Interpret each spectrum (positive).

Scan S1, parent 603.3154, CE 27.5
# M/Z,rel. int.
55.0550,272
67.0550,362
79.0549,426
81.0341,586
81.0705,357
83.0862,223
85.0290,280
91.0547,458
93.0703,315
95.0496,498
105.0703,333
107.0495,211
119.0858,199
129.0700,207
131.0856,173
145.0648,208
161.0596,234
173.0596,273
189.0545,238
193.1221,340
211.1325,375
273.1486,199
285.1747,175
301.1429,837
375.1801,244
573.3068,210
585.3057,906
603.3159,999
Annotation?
Tentative composition C33H47O10+. (p = 0.81).
Annotated peaks: 55.0550 C4H7+; 67.0550 C5H7+; 79.0549 C6H7+; 81.0341 C5H5O+; 81.0705 C6H9+; 83.0862 C6H11+; 85.0290 C4H5O2+; 91.0547 C7H7+; 93.0703 C7H9+; 95.0496 C6H7O+; 105.0703 C8H9+; 107.0495 C7H7O+; 119.0858 C9H11+; 129.0700 C10H9+; 131.0856 C10H11+; 145.0648 C10H9O+; 161.0596 C10H9O2+; 173.0596 C11H9O2+; 189.0545 C11H9O3+; 193.1221 C12H17O2+; 211.1325 C12H19O3+; 273.1486 C17H21O3+; 301.1429 C18H21O4+; 375.1801 C21H27O6+; 573.3068 C32H45O9+ loss of CH2O; 585.3057 C33H45O9+ loss of H2O; 603.3159 precursor

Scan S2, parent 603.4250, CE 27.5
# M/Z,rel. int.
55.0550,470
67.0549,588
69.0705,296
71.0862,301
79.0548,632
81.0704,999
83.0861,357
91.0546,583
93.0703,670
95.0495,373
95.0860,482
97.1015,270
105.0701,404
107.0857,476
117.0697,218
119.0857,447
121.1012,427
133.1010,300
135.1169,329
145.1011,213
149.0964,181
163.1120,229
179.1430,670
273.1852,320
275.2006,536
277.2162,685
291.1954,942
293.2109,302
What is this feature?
Ion formula C36H59O7+; adduct and structure open. (p = 0.96).
Annotated peaks: 55.0550 C4H7+; 67.0549 C5H7+; 69.0705 C5H9+; 71.0862 C5H11+; 79.0548 C6H7+; 81.0704 C6H9+; 83.0861 C6H11+; 91.0546 C7H7+; 93.0703 C7H9+; 95.0495 C6H7O+; 95.0860 C7H11+; 97.1015 C7H13+; 105.0701 C8H9+; 107.0857 C8H11+; 117.0697 C9H9+; 119.0857 C9H11+; 121.1012 C9H13+; 133.1010 C10H13+; 135.1169 C10H15+; 145.1011 C11H13+; 149.0964 C10H13O+; 163.1120 C11H15O+; 179.1430 C12H19O+; 273.1852 C18H25O2+; 275.2006 C18H27O2+; 277.2162 C18H29O2+; 291.1954 C18H27O3+; 293.2109 C18H29O3+

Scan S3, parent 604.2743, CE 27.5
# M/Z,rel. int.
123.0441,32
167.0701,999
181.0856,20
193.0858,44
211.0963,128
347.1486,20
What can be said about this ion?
C31H42NO11+; most likely C31H38O11 as [M+NH4]+. No structure assigned. (p = 0.97).
Annotated peaks: 167.0701 C9H11O3+; 193.0858 C11H13O3+; 211.0963 C11H15O4+

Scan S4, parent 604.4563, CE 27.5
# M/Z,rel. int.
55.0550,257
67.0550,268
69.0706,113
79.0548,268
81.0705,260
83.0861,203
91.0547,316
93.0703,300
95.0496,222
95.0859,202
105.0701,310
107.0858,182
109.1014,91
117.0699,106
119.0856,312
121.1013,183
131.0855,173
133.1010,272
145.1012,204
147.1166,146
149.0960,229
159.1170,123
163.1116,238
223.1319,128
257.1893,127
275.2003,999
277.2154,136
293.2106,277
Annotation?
C36H62NO6+; most likely C36H58O6 as [M+NH4]+. No structure assigned. (p = 0.91).
Annotated peaks: 55.0550 C4H7+; 67.0550 C5H7+; 69.0706 C5H9+; 79.0548 C6H7+; 81.0705 C6H9+; 83.0861 C6H11+; 91.0547 C7H7+; 93.0703 C7H9+; 95.0496 C6H7O+; 95.0859 C7H11+; 105.0701 C8H9+; 107.0858 C8H11+; 109.1014 C8H13+; 117.0699 C9H9+; 119.0856 C9H11+; 121.1013 C9H13+; 131.0855 C10H11+; 133.1010 C10H13+; 145.1012 C11H13+; 147.1166 C11H15+; 149.0960 C10H13O+; 159.1170 C12H15+; 163.1116 C11H15O+; 257.1893 C18H25O+; 275.2003 C18H27O2+; 277.2154 C18H29O2+; 293.2106 C18H29O3+

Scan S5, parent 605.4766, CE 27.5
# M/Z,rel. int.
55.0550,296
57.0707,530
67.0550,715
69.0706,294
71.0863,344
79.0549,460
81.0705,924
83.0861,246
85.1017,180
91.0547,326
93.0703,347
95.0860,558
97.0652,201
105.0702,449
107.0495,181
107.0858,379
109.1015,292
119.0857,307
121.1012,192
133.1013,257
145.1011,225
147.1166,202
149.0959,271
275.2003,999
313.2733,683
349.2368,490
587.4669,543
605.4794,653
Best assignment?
Ion formula C37H65O6+; adduct and structure open. (p = 0.94).
Annotated peaks: 55.0550 C4H7+; 57.0707 C4H9+; 67.0550 C5H7+; 69.0706 C5H9+; 71.0863 C5H11+; 79.0549 C6H7+; 81.0705 C6H9+; 83.0861 C6H11+; 85.1017 C6H13+; 91.0547 C7H7+; 93.0703 C7H9+; 95.0860 C7H11+; 97.0652 C6H9O+; 105.0702 C8H9+; 107.0495 C7H7O+; 107.0858 C8H11+; 109.1015 C8H13+; 119.0857 C9H11+; 121.1012 C9H13+; 133.1013 C10H13+; 145.1011 C11H13+; 147.1166 C11H15+; 149.0959 C10H13O+; 275.2003 C18H27O2+; 313.2733 C19H37O3+; 349.2368 C21H33O4+; 587.4669 C37H63O5+ loss of H2O; 605.4794 precursor
